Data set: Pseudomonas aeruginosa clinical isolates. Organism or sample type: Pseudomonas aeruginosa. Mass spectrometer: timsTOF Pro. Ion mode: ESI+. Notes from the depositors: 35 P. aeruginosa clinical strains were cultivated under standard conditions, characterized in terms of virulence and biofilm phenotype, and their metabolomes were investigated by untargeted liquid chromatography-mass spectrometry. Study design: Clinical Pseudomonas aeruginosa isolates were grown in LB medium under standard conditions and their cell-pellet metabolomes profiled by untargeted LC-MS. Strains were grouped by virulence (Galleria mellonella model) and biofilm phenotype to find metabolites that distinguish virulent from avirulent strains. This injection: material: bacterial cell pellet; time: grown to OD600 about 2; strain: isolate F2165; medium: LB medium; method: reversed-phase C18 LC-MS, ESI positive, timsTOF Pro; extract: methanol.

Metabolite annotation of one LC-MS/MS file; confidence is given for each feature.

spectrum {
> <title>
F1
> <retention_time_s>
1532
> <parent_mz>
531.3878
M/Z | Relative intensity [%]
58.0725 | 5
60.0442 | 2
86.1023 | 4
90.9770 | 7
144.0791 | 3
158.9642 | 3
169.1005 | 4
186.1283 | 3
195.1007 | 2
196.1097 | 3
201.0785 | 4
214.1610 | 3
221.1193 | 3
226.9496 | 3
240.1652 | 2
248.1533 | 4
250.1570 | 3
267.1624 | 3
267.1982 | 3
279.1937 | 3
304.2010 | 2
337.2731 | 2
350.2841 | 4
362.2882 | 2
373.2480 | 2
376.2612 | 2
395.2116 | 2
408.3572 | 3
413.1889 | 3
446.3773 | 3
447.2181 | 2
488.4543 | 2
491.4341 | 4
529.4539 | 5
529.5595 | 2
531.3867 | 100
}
Not annotated.

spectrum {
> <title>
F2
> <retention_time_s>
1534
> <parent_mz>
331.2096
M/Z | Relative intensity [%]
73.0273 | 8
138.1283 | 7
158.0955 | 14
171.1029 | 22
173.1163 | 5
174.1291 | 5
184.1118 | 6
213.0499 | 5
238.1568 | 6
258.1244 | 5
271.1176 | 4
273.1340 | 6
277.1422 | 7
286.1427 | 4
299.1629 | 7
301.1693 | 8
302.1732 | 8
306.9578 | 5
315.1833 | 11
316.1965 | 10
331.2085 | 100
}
No annotation.

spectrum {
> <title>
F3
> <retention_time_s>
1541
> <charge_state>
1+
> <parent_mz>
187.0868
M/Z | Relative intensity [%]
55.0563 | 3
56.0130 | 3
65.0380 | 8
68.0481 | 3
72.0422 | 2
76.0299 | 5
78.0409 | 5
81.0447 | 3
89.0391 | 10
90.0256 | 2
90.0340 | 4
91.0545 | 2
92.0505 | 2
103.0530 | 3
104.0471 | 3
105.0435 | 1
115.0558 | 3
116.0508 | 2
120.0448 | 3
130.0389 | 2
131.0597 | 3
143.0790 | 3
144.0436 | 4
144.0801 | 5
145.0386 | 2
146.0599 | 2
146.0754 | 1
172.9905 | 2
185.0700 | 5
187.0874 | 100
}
Ion C11H11N2O+, likely [M+H]+ of C11H10N2O; structure open. (p = 0.94).
Peak assignments: 187.0874 precursor; 146.0599 C9H8NO+ (C2H3N lost); 144.0801 C10H10N+ (HNCO lost); 144.0436 C9H6NO+ (C2H5N lost); 131.0597 C8H7N2+ (C3H4O lost); 120.0448 C7H6NO+ (C4H5N lost); 92.0505 C6H6N+ (C5H5NO lost); 91.0545 C7H7+ (C4H4N2O lost); 90.0340 C6H4N+ (C5H7NO lost); 89.0391 C7H5+ (C4H6N2O lost); 81.0447 C4H5N2+; 76.0299 C6H4+•; 65.0380 C5H5+; 56.0130 C2H2NO+
Ranked candidates for C11H10N2O [M+H]+: 34% Deoxyvasicinone, O=c1c2ccccc2nc2n1CCC2; 66% something else

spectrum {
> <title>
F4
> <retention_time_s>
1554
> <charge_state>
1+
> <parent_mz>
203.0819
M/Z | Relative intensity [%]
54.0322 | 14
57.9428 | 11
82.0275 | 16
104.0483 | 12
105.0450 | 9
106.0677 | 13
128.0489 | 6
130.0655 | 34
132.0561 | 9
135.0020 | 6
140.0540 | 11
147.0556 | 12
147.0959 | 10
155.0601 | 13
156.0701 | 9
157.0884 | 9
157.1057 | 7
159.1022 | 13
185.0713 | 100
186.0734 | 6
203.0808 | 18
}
Best structure, with high confidence: Vasicinone, O=c1c2ccccc2nc2n1CCC2O (C11H10N2O2, [M+H]+). (p = 0.92).
Peak assignments: 203.0808 precursor; 185.0713 C11H9N2O+ (H2O lost); 155.0601 C10H7N2+ (CH4O2 lost); 147.0556 C8H7N2O+ (C3H4O lost); 130.0655 C9H8N+ (C2H3NO2 lost); 128.0489 C9H6N+ (C2H5NO2 lost); 105.0450 C6H5N2+ (C5H6O2 lost)
Ranked candidates for C11H10N2O2 [M+H]+: 92% Vasicinone, O=c1c2ccccc2nc2n1CCC2O; 8% something else

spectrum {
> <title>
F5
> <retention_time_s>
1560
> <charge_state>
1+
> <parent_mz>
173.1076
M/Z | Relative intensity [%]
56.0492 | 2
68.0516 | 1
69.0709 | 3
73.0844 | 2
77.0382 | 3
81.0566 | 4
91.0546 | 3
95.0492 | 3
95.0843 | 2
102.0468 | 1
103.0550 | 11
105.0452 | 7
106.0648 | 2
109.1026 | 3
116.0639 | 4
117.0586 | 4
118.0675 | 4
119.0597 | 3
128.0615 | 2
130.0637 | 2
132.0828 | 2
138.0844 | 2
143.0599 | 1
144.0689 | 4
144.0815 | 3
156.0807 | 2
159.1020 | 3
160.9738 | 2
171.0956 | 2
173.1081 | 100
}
The ion is C11H13N2+. (p = 0.95).
Peak assignments: 173.1081 precursor; 156.0807 C11H10N+ (NH3 lost); 144.0815 C10H10N+ (CH3N lost); 144.0689 C9H8N2+•; 143.0599 C9H7N2+ (C2H6 lost); 128.0615 C10H8+•; 119.0597 C7H7N2+ (C4H6 lost); 106.0648 C7H8N+ (C4H5N lost); 105.0452 C6H5N2+ (C5H8 lost); 103.0550 C8H7+ (C3H6N2 lost); 102.0468 C8H6+•; 91.0546 C7H7+ (C4H6N2 lost); 77.0382 C6H5+ (C5H8N2 lost); 69.0709 C5H9+; 56.0492 C3H6N+
